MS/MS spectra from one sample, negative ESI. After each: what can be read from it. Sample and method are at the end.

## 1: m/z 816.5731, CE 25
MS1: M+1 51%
- [267.231,119] C17H31O2-
- [269.247,361] C17H33O2-
- [279.231,1000] C18H31O2-
- [281.247,175] C18H33O2-
- [494.321,61] C24H49NO7P-
- [756.551,577] C42H79NO8P-
What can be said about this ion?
Head-group and chain ions give phosphatidylcholine: PC 17:0_18:2, C43H82NO8P, [M+HCOO]-. Elutes at 9.6 min.

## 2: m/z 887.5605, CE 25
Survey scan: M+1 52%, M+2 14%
- [78.957,29]
- [152.994,63] C3H6O5P-
- [221.884,12]
- [222.999,49] C6H8O7P-
- [241.010,228] C6H10O8P-
- [259.021,16] C6H12O9P-
- [283.262,230] C18H35O2-
- [297.037,25] C9H14O9P-
- [305.246,267] C20H33O2-
- [419.254,128] C21H40O6P-
- [437.261,15]
- [441.236,16]
- [581.306,106] C27H50O11P-
- [599.316,19] C27H52O12P-
- [603.286,15]
- [887.560,1000] C47H84O13P- precursor
Which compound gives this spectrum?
Fragments are those of a phosphatidylinositol. Mass fits PI 18:0_20:3, C47H85O13P, as [M-H]-. Chain lengths come from the fragments; sn-positions and double-bond positions are open. Elutes at 9.6 min.

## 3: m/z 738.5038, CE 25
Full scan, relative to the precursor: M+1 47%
- [255.231,448] C16H31O2-
- [259.241,71] C19H31-
- [303.231,1000] C20H31O2-
- [452.276,85]
- [738.504,213] C41H73NO8P- precursor
Identity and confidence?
[M-H]- of PE 16:0_20:4, C41H74NO8P (rule-based lipid annotation). Double-bond positions are not determined. Elutes at 9.6 min.

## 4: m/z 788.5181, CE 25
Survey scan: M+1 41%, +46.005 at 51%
- [78.957,74]
- [152.993,106]
- [196.037,74] C5H11NO5P-
- [229.194,80] C17H25-
- [263.135,73]
- [279.233,93]
- [281.250,716]
- [283.235,170]
- [283.262,341] C18H35O2-
- [325.215,177] C22H29O2-
- [327.231,1000] C22H31O2-
- [367.234,79]
- [478.293,120] C30H40NO4-
- [701.503,124]
- [788.521,505] C45H75NO8P- precursor
Which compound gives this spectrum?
C45H75NO8P-; most likely C45H76NO8P as [M-H]-. No structure assigned. Elutes at 9.6 min.

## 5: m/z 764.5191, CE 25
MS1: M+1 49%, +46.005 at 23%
- [259.241,76] C19H31-
- [281.247,434] C18H33O2-
- [303.231,1000] C20H31O2-
- [478.291,77] C23H45NO7P-
- [764.519,204] C43H75NO8P- precursor
What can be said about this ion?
Level 3: PE 18:1_20:4 | C43H76NO8P | [M-H]-. Double-bond positions are not determined. Elutes at 9.6 min.

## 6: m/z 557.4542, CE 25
- [283.903,18]
- [359.933,18]
- [391.085,19]
- [495.454,57] C35H59O-
- [539.442,62] C36H59O3-
- [557.454,1000] C36H61O4- precursor
What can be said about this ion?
The ion is C36H61O4-. Elutes at 9.5 min.
Structure candidates for C36H62O4 [M-H]-, most likely first: CCCCCC=CCC1C(CCCCCC)C=CC(CCCCCCCC(=O)O)C12CCCCCCC2C(=O)O, p=0.12; CCCCCC1C=CC2C(C=CC(CCCCCCCC(=O)O)C2CCCCCCCC(=O)O)C1CCCCC, p=0.09; CCCCCCC1C=CC2(CCCCCCC2C(=O)O)C(C=CCCCCCCCC(=O)O)C1CCCCCC, p=0.08; C=C1CCCCCCC1C(OO)C1C(CCCCCC)C(CCCCCC)C=CC12CCCCCCC2C(=O)O, p=0.07; none of these, p=0.64

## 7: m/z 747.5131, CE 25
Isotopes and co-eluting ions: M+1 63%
- [152.994,78] C3H6O5P-
- [255.231,369] C16H31O2-
- [281.247,1000] C18H33O2-
- [327.231,44] C22H31O2-
- [483.267,51]
- [687.540,184]
- [747.514,681] C40H76O10P- precursor
What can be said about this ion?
Lipid: PG 16:0_18:1 (C40H77O10P, [M-H]-). Elutes at 9.4 min.

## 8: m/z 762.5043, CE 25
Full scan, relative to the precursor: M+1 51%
- [140.010,63] C2H7NO4P-
- [168.042,67] C4H11NO4P-
- [196.037,46] C5H11NO5P-
- [229.194,51] C17H25-
- [255.231,812] C16H31O2-
- [283.241,429] C21H31-
- [327.230,1000] C22H31O2-
- [452.277,152] C28H38NO4-
- [701.555,202]
- [702.559,293]
- [762.504,391] C43H73NO8P- precursor
What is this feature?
Lipid: PE 16:0_22:6 (C43H74NO8P, [M-H]-). Double-bond positions are not determined. Elutes at 9.5 min.

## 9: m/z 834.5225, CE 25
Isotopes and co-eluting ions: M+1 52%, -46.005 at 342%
- [78.957,156]
- [144.879,43]
- [152.994,394] C3H6O5P-
- [171.101,49] C9H15O3-
- [281.246,62] C18H33O2-
- [283.231,63]
- [283.263,1000] C18H35O2-
- [303.230,111] C20H31O2-
- [304.233,121]
- [327.231,168] C22H31O2-
- [419.254,700] C21H40O6P-
- [437.264,255] C21H42O7P-
- [463.221,65] C25H36O6P-
- [747.493,495] C43H72O8P-
- [766.521,68]
- [834.523,122] C46H77NO10P- precursor
What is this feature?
[M-H]- of PS 18:0_22:6, C46H78NO10P (rule-based lipid annotation). Chain lengths come from the fragments; sn-positions and double-bond positions are open. Elutes at 9.6 min.

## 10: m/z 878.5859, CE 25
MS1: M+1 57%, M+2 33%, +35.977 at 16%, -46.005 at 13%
- [84.110,58]
- [224.873,63]
- [255.231,416] C16H31O2-
- [281.246,219] C18H33O2-
- [285.257,70] C21H33-
- [301.216,124] C20H29O2-
- [303.231,784] C20H31O2-
- [307.263,242] C20H35O2-
- [309.277,83] C20H37O2-
- [311.273,94]
- [329.247,228] C22H33O2-
- [355.262,714] C24H35O2-
- [472.869,67]
- [480.308,74] C30H42NO4-
- [546.271,62]
- [601.534,60]
- [608.060,56]
- [818.565,1000] C47H81NO8P-
Annotation?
Fragments are those of a phosphatidylcholine. Mass fits PC 40:6, C48H84NO8P, as [M+HCOO]-. Elutes at 9.5 min.

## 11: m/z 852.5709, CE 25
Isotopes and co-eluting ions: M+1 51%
- [168.041,51]
- [257.225,153] C19H29-
- [281.247,123] C18H33O2-
- [283.262,484] C18H35O2-
- [301.215,1000] C20H29O2-
- [303.231,320] C20H31O2-
- [508.340,105]
- [792.550,668] C45H79NO8P-
What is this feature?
Lipid: PC 18:0_20:5 (C46H82NO8P, [M+HCOO]-). Double-bond positions are not determined. Elutes at 9.4 min.

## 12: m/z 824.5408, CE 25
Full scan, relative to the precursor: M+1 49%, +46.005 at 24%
- [78.957,140] O3P-
- [96.968,62] H2O4P-
- [152.994,421] C3H6O5P-
- [250.234,49]
- [263.797,50]
- [279.231,578] C18H31O2-
- [281.248,260]
- [283.265,95]
- [297.278,1000] C19H37O2-
- [303.231,334] C20H31O2-
- [419.253,102] C21H40O6P-
- [433.269,511] C22H42O6P-
- [439.223,112] C23H36O6P-
- [451.283,279] C29H39O4-
- [506.110,49]
- [737.512,625]
- [740.521,179]
Identity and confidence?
C45H79NO10P-; most likely C45H80NO10P as [M-H]-. No structure assigned. Elutes at 9.7 min.

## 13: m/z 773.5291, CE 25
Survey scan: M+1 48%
- [152.994,102] C3H6O5P-
- [255.231,334] C16H31O2-
- [279.231,200] C18H31O2-
- [281.247,65] C18H33O2-
- [283.262,60] C18H35O2-
- [307.262,1000] C20H35O2-
- [773.530,697] C42H78O10P- precursor
What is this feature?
[M-H]- of PG 16:0_20:2, C42H79O10P (rule-based lipid annotation). Double-bond positions are not determined. Elutes at 9.4 min.

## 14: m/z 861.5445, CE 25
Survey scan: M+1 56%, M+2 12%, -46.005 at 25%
- [78.957,36]
- [110.936,23]
- [152.101,21]
- [152.994,65] C3H6O5P-
- [158.815,21]
- [168.055,22]
- [222.999,57] C6H8O7P-
- [241.010,178] C6H10O8P-
- [255.231,30] C16H31O2-
- [279.231,228] C18H31O2-
- [283.263,198] C18H35O2-
- [297.036,26] C9H14O9P-
- [307.262,48] C20H35O2-
- [415.222,33] C21H36O6P-
- [419.252,111]
- [581.306,110] C27H50O11P-
- [600.787,20]
- [861.545,1000] C45H82O13P- precursor
What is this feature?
Head-group and chain ions give phosphatidylinositol: PI 18:0_18:2, C45H83O13P, [M-H]-. Double-bond positions are not determined. Elutes at 9.4 min.

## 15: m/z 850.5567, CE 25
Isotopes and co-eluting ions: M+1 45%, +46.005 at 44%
- [152.994,41] C3H6O5P-
- [168.042,53] C4H11NO4P-
- [224.067,43] C7H15NO5P-
- [255.231,509] C16H31O2-
- [283.240,296] C21H31-
- [298.281,51]
- [303.231,151] C20H31O2-
- [327.231,1000] C22H31O2-
- [327.276,51]
- [435.275,44]
- [462.293,44]
- [480.306,154] C23H47NO7P-
- [790.534,688] C45H77NO8P-
- [850.552,56] C47H81NO10P- precursor
Which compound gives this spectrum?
Fragments are those of a phosphatidylcholine. Mass fits PC 16:0_22:6, C46H80NO8P, as [M+HCOO]-. Double-bond positions are not determined. Elutes at 9.4 min.

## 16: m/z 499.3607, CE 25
- [77.905,68]
- [125.095,1000] C8H13O-
- [187.096,457] C9H15O4-
- [243.122,393] C12H19O5-
- [255.231,920] C16H31O2-
- [261.133,528] C12H21O6-
- [269.208,86]
- [499.364,348] C28H51O7- precursor
What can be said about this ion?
The ion is C28H51O7-. Elutes at 9.5 min.

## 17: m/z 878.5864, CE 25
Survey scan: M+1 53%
- [168.040,44]
- [281.247,452] C18H33O2-
- [285.257,201] C21H33-
- [303.231,67] C20H31O2-
- [327.231,58] C22H31O2-
- [329.246,1000] C22H33O2-
- [506.322,111] C25H49NO7P-
- [818.565,500] C47H81NO8P-
What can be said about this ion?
Fragments are those of a phosphatidylcholine. Mass fits PC 18:1_22:5, C48H84NO8P, as [M+HCOO]-. Elutes at 9.6 min.

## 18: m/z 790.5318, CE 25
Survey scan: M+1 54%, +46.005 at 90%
- [140.010,65] C2H7NO4P-
- [253.215,99] C16H29O2-
- [255.231,50] C16H31O2-
- [279.230,55] C18H31O2-
- [281.247,626] C18H33O2-
- [285.256,75] C21H33-
- [327.232,67]
- [328.233,47]
- [329.246,1000] C22H33O2-
- [331.261,89] C22H35O2-
- [478.290,78] C23H45NO7P-
- [730.532,85]
- [790.534,319] C45H77NO8P- precursor
Annotation?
Lipid: PE 18:1_22:5 (C45H78NO8P, [M-H]-). Chain lengths come from the fragments; sn-positions and double-bond positions are open. Co-elutes with scan 15, which gives this ion as a fragment: possibly formed in the source. Elutes at 9.5 min.

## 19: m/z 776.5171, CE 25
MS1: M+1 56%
- [140.010,65] C2H7NO4P-
- [196.036,55] C5H11NO5P-
- [229.194,71] C17H25-
- [253.215,144] C16H29O2-
- [255.231,54] C16H31O2-
- [269.247,774] C17H33O2-
- [281.246,77] C18H33O2-
- [282.249,42]
- [283.239,397]
- [284.267,46]
- [327.230,1000] C22H31O2-
- [466.291,168] C22H45NO7P-
- [716.520,54]
- [776.522,459] C44H75NO8P- precursor
Annotation?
PE 17:0_22:6, C44H76NO8P, [M-H]-; phosphatidylethanolamine by its class-specific fragments. Elutes at 9.6 min.

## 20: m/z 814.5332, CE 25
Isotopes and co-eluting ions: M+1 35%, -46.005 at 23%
- [97.938,48]
- [110.922,63]
- [147.963,46]
- [152.995,65] C3H6O5P-
- [196.036,56] C5H11NO5P-
- [226.187,56]
- [279.231,118] C18H31O2-
- [283.239,349]
- [307.262,723] C20H35O2-
- [327.231,1000] C22H31O2-
- [359.357,47]
- [362.272,61]
- [504.307,196]
- [762.854,55]
- [814.535,360] C47H77NO8P- precursor
Best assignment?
Level 3: PE 20:2_22:6 | C47H78NO8P | [M-H]-. Chain lengths come from the fragments; sn-positions and double-bond positions are open. Elutes at 9.4 min.

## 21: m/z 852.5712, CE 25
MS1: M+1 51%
- [88.061,49]
- [168.040,100]
- [224.067,57] C7H15NO5P-
- [231.183,51]
- [255.231,427] C16H31O2-
- [257.226,72] C19H29-
- [279.231,107] C18H31O2-
- [281.246,323] C18H33O2-
- [283.264,178]
- [285.257,148] C21H33-
- [301.215,316] C20H29O2-
- [303.230,624] C20H31O2-
- [328.237,41]
- [329.246,818] C22H33O2-
- [480.308,115]
- [508.344,41]
- [792.550,1000] C45H79NO8P-
- [852.569,45] C47H83NO10P- precursor
Identity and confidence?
Level 3: PC 38:5 | C46H82NO8P | [M+HCOO]-. Only the total of carbons and double bonds is known. Elutes at 9.7 min.

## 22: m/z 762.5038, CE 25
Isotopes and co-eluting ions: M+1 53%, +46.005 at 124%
- [140.010,75] C2H7NO4P-
- [196.037,60] C5H11NO5P-
- [227.200,56] C14H27O2-
- [229.194,70] C17H25-
- [255.231,884] C16H31O2-
- [283.242,416] C21H31-
- [327.231,1000] C22H31O2-
- [452.277,159] C28H38NO4-
- [702.542,62]
- [762.502,371] C43H73NO8P- precursor
Best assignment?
Head-group and chain ions give phosphatidylethanolamine: PE 16:0_22:6, C43H74NO8P, [M-H]-. Elutes at 9.7 min.

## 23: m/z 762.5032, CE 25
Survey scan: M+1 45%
- [140.010,67] C2H7NO4P-
- [196.036,44] C5H11NO5P-
- [229.195,76] C17H25-
- [255.231,770] C16H31O2-
- [283.241,380] C21H31-
- [327.231,1000] C22H31O2-
- [452.274,217] C21H43NO7P-
- [762.504,341] C43H73NO8P- precursor
What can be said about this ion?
phosphatidylethanolamine; PE 16:0_22:6; C43H74NO8P; [M-H]-. Elutes at 9.4 min.

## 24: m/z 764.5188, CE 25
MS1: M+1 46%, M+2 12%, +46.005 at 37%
- [140.010,60] C2H7NO4P-
- [196.037,43] C5H11NO5P-
- [255.231,311] C16H31O2-
- [259.241,64] C19H31-
- [281.246,424] C18H33O2-
- [285.257,45] C21H33-
- [303.231,1000] C20H31O2-
- [329.246,682] C22H33O2-
- [452.274,57] C21H43NO7P-
- [478.290,84] C23H45NO7P-
- [764.519,394] C43H75NO8P- precursor
What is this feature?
Level 3: PE 38:5 | C43H76NO8P | [M-H]-. Elutes at 9.4 min.

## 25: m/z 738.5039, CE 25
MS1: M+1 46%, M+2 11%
- [255.231,411] C16H31O2-
- [259.241,66] C19H31-
- [303.231,1000] C20H31O2-
- [452.278,107]
- [738.504,233] C41H73NO8P- precursor
What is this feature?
[M-H]- of PE 16:0_20:4, C41H74NO8P (rule-based lipid annotation). Double-bond positions are not determined. Elutes at 9.5 min.

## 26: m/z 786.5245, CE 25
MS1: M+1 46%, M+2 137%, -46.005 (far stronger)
- [78.957,200]
- [152.994,378] C3H6O5P-
- [279.230,458] C18H31O2-
- [280.236,53]
- [281.245,74]
- [283.262,1000] C18H35O2-
- [415.224,150] C28H31O3-
- [419.255,701] C28H35O3-
- [437.265,241] C21H42O7P-
- [699.493,881] C39H72O8P-
- [786.521,253] C42H77NO10P- precursor
What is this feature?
Fragments are those of a phosphatidylserine. Mass fits PS 18:0_18:2, C42H78NO10P, as [M-H]-. Double-bond positions are not determined. Elutes at 9.6 min.

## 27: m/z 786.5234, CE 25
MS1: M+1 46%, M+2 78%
- [78.957,182]
- [152.994,474] C3H6O5P-
- [279.231,401] C18H31O2-
- [283.262,1000] C18H35O2-
- [415.223,150] C21H36O6P-
- [419.254,730] C21H40O6P-
- [437.264,267] C21H42O7P-
- [699.493,824] C39H72O8P-
- [786.520,221] C42H77NO10P- precursor
Annotation?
Head-group and chain ions give phosphatidylserine: PS 18:0_18:2, C42H78NO10P, [M-H]-. Elutes at 9.5 min.

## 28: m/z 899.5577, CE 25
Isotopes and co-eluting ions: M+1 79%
- [78.957,27] O3P-
- [99.951,30]
- [111.999,18]
- [152.994,84] C3H6O5P-
- [160.044,18]
- [222.999,68] C6H8O7P-
- [241.010,257] C6H10O8P-
- [297.036,44] C9H14O9P-
- [297.278,281] C19H37O2-
- [303.231,300] C20H31O2-
- [433.269,151] C22H42O6P-
- [444.682,18]
- [451.282,22] C29H39O4-
- [544.837,20]
- [595.324,120]
- [601.276,38]
- [899.561,1000] C48H84O13P- precursor
Best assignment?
PI 19:0_20:4, C48H85O13P, [M-H]-; phosphatidylinositol by its class-specific fragments. Elutes at 9.4 min.

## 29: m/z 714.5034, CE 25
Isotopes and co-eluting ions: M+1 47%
- [253.215,98] C16H29O2-
- [255.231,348] C16H31O2-
- [279.231,1000] C18H31O2-
- [281.247,94] C18H33O2-
- [452.276,51] C21H43NO7P-
- [714.504,217] C39H73NO8P- precursor
Which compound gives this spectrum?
Lipid: PE 16:0_18:2 (C39H74NO8P, [M-H]-). Elutes at 9.5 min.

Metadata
Instrument: Thermo Q Exactive Plus Orbitrap
Sample metadata: run type: pooled QC; method: negative mode, reversed phase C18; chromatography: Reversed phase; ACQUITY UPLC CSH C18 (100 x 2.1mm,1.7um); material: Liver
Data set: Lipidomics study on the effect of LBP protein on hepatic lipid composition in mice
